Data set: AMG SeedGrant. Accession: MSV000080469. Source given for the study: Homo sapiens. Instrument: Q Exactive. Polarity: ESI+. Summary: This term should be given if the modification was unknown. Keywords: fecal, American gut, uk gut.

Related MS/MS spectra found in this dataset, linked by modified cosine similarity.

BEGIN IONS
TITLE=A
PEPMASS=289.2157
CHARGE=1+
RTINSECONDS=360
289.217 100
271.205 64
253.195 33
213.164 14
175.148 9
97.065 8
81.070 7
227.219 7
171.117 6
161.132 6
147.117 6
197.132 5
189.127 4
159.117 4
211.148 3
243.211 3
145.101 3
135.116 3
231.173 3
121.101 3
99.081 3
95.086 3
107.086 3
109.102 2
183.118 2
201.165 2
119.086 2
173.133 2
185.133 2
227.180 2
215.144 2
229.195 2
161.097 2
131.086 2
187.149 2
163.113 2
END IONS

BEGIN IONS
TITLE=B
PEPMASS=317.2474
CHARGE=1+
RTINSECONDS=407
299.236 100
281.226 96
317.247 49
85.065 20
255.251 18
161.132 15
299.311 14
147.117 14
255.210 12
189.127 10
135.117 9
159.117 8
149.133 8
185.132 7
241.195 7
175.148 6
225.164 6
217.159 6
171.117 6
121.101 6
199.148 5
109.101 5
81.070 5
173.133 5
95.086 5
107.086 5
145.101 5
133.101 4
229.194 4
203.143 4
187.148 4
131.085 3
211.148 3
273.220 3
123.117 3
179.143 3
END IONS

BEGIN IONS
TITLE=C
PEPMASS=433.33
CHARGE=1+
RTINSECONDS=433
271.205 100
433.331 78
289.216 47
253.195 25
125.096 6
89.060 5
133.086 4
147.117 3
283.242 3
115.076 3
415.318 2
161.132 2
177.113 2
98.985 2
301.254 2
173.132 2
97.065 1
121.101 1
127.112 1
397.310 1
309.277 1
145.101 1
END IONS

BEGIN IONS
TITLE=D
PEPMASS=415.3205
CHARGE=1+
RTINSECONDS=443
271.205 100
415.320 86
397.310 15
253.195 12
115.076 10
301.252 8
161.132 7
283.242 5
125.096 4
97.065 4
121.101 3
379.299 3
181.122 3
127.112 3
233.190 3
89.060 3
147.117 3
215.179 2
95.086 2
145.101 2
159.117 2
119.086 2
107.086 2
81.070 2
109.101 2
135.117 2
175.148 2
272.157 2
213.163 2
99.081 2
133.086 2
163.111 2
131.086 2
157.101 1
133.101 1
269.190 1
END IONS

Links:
B = A +C2H4 (28.032)
D = A +C8H14O (126.105)
C = D +H2O (18.009)

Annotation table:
A: androstanedione, C19H28O2, [M+H]+, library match (level 2). SMILES CC12CCC3C(CCC4CC(=O)CCC43C)C1CCC2=O
B: C21H32O2, [M+H]+: pregnenolone or an isomer (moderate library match). CC(=O)C1CCC2C3CC=C4CC(O)CCC4(C)C3CCC12C
D: C27H42O3, [M+H]+: diosgenin or an isomer (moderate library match). CC1CCC2(OC1)OC1CC3C4CC=C5CC(O)CCC5(C)C4CCC3(C)C1C2C. Belongs to Prenol lipids.
C: C27H44O4, [M+H]+: Chlorogenin or an isomer (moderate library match). O1C2CC3C4CC(O)C5CC(O)CCC5(C)C4CCC3(C)C2C(C)C12CCC(C)CO2
